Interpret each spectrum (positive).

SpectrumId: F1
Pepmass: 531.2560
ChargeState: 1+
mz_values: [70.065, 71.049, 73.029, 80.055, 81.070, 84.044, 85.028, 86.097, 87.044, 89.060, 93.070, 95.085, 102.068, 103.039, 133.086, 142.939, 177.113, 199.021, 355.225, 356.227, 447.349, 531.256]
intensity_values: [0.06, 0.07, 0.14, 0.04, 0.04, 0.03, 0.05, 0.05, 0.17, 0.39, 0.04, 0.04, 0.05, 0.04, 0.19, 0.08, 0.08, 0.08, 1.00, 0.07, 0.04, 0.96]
C27H40NaO9+; most likely C27H40O9 as [M+Na]+. No structure assigned. Confidence 0.93. Elutes at 250 s.
Peaks:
71.049 C4H7O+
73.029 C3H5O2+
81.070 C6H9+
85.028 C4H5O2+
87.044 C4H7O2+
89.060 C4H9O2+
177.113 C8H17O4+
199.021 C6H8NaO6+
355.225 C21H32NaO3+ loss of C6H8O6
531.256 C27H40NaO9+ precursor
Candidates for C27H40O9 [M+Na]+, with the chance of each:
CC12CCC(O)CC1=CCC1C2CCC2(C)C(C(=O)COC3OC(C(=O)O)C(O)C(O)C3O)CCC12 39%
CC(=O)C1(O)CCC2C3CCC4CC(OC5OC(C(=O)O)C(O)C(O)C5O)=CCC4(C)C3CCC21C 4%
none of these 57%

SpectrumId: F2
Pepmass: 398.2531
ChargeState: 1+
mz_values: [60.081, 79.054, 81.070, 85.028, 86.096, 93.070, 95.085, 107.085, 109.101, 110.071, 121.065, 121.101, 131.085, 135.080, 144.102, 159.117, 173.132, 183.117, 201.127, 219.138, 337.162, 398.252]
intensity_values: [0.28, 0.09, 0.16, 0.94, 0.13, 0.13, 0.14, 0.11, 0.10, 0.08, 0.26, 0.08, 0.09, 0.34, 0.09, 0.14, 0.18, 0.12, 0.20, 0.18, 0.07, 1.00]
[M+H]+ of CAR 14:3;O2, C21H35NO6 (rule-based lipid annotation). Elutes at 254 s.
Peaks:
60.081 C3H10N+
79.054 C6H7+
81.070 C6H9+
85.028 C4H5O2+
86.096 C5H12N+
93.070 C7H9+
95.085 C7H11+
107.085 C8H11+
109.101 C8H13+
121.065 C8H9O+
121.101 C9H13+
131.085 C10H11+
135.080 C9H11O+
144.102 C7H14NO2+
159.117 C12H15+
173.132 C13H17+
183.117 C14H15+
201.127 C14H17O+ loss of C7H19NO5
219.138 C14H19O2+ loss of C7H17NO4
398.252 C21H36NO6+ precursor

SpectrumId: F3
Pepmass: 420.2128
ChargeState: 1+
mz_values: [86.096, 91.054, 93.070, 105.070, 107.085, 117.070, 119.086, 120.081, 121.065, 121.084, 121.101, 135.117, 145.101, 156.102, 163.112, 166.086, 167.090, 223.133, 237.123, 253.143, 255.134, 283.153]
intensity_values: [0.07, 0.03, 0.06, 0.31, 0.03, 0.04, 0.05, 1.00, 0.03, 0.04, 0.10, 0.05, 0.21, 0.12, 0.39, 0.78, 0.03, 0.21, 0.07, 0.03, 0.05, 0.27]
C21H30N3O6+; most likely C21H29N3O6 as [M+H]+. No structure assigned. Confidence 0.91. Elutes at 257 s.
Peaks:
86.096 C5H12N+
93.070 C7H9+
105.070 C8H9+
119.086 C9H11+
120.081 C8H10N+
121.101 C9H13+
135.117 C10H15+
145.101 C11H13+
156.102 C8H14NO2+
163.112 C11H15O+
166.086 C9H12NO2+
223.133 C13H19O3+ loss of C8H11N3O3
237.123 C12H17N2O3+ loss of C9H13NO3
255.134 C12H19N2O4+ loss of C9H11NO2
283.153 C15H23O5+ loss of C6H7N3O

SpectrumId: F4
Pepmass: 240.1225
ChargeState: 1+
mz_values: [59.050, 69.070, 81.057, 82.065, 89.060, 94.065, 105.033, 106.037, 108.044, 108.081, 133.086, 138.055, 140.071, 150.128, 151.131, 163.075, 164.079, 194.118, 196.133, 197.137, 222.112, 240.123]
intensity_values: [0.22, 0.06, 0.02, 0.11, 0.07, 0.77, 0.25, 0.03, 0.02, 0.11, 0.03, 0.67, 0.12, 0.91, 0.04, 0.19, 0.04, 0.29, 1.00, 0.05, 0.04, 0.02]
C12H18NO4+; most likely C12H17NO4 as [M+H]+. No structure assigned. Confidence 0.87. Elutes at 257 s.
Peaks:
59.050 C3H7O+ loss of C9H11NO3
69.070 C5H9+ loss of C7H9NO4
82.065 C5H8N+ loss of C7H10O4
89.060 C4H9O2+ loss of C8H9NO2
94.065 C6H8N+ loss of C6H10O4
105.033 C7H5O+ loss of C5H13NO3
108.081 C7H10N+ loss of C5H8O4
138.055 C7H8NO2+ loss of C5H10O2
140.071 C7H10NO2+ loss of C5H8O2
150.128 C10H16N+ loss of C2H2O4
163.075 C10H11O2+ loss of C2H7NO2
194.118 C11H16NO2+ loss of CH2O2
196.133 C11H18NO2+ loss of CO2
240.123 C12H18NO4+ precursor

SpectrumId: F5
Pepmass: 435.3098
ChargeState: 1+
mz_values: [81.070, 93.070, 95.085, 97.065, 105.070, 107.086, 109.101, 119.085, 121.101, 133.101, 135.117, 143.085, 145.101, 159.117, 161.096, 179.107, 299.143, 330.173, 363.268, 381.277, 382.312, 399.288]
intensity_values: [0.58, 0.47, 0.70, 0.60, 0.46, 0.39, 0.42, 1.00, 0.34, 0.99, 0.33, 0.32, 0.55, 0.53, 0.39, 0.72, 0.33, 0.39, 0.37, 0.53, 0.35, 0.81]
Level 3: related to the [M+H-H2O]+ ion of cholic acid, CC(CCC(=O)O)C1CCC2C3C(O)CC4CC(O)CCC4(C)C3CC(O)C12C, with +C2H4O (+44.0262 Da). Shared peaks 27, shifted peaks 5. Ion formula C26H43O5+. The link is tentative. Elutes at 263 s.
Peaks:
81.070 C6H9+
93.070 C7H9+
95.085 C7H11+
105.070 C8H9+
107.086 C8H11+
109.101 C8H13+
119.085 C9H11+
121.101 C9H13+
135.117 C10H15+
143.085 C11H11+
145.101 C11H13+
159.117 C12H15+
161.096 C11H13O+
399.288 C26H39O3+ loss of 2 H2O

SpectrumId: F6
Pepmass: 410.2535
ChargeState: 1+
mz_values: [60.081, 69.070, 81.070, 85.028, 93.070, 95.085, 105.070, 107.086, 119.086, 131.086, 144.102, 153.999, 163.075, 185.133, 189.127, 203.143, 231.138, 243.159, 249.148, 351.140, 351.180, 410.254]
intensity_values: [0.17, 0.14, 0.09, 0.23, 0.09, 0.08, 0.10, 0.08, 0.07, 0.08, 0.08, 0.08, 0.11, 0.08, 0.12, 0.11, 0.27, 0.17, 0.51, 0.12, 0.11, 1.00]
[M+H]+ of CAR 15:4;O2, C22H35NO6 (rule-based lipid annotation). Elutes at 267 s.
Peaks:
60.081 C3H10N+
69.070 C5H9+
81.070 C6H9+
85.028 C4H5O2+
93.070 C7H9+
95.085 C7H11+
105.070 C8H9+
107.086 C8H11+
119.086 C9H11+
131.086 C10H11+
144.102 C7H14NO2+
163.075 C10H11O2+
185.133 C14H17+
189.127 C13H17O+
203.143 C14H19O+
231.138 C15H19O2+ loss of C7H17NO4
243.159 C13H23O4+ loss of C9H13NO2
249.148 C15H21O3+ loss of C7H15NO3
351.180 C19H27O6+ loss of C3H9N
410.254 C22H36NO6+ precursor

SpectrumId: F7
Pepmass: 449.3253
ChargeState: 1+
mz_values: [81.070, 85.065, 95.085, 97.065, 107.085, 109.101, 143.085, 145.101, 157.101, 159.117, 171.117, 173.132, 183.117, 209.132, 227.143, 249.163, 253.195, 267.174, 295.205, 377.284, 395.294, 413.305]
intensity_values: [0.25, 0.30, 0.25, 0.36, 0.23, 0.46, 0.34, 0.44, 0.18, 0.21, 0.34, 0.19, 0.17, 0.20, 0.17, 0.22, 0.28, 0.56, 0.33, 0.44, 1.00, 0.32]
The ion is C27H45O5+. Likely class: Steroids and steroid derivatives. Confidence 1.00. Elutes at 269 s.
Peaks:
81.070 C6H9+
85.065 C5H9O+
95.085 C7H11+
97.065 C6H9O+
107.085 C8H11+
109.101 C8H13+
143.085 C11H11+
145.101 C11H13+
157.101 C12H13+
159.117 C12H15+
171.117 C13H15+
173.132 C13H17+
183.117 C14H15+
209.132 C16H17+
227.143 C16H19O+
377.284 C27H37O+ loss of H8O4
395.294 C27H39O2+ loss of 3 H2O
413.305 C27H41O3+ loss of 2 H2O

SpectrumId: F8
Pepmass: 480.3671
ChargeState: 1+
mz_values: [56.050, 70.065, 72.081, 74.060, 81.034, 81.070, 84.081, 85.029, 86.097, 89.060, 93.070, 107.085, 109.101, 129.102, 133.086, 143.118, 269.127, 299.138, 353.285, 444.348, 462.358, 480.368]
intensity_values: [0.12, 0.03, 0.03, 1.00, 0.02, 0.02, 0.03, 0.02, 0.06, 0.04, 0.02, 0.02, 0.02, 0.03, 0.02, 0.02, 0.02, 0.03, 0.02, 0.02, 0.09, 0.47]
C28H50NO5+; most likely C28H49NO5 as [M+H]+. No structure assigned. Likely class: Steroids and steroid derivatives. Confidence 0.78. Elutes at 270 s.
Peaks:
56.050 C3H6N+
74.060 C3H8NO+
86.097 C5H12N+
462.358 C28H48NO4+ loss of H2O
480.368 C28H50NO5+ precursor

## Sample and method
Organism: Homo sapiens
MS platform: Q Exactive
Study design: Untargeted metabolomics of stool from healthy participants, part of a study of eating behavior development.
Sample metadata: material: stool; method: C18 RP-UHPLC, Q Exactive, positive mode; clinical group: healthy; extract: ethanol-water (9:1)
Dataset: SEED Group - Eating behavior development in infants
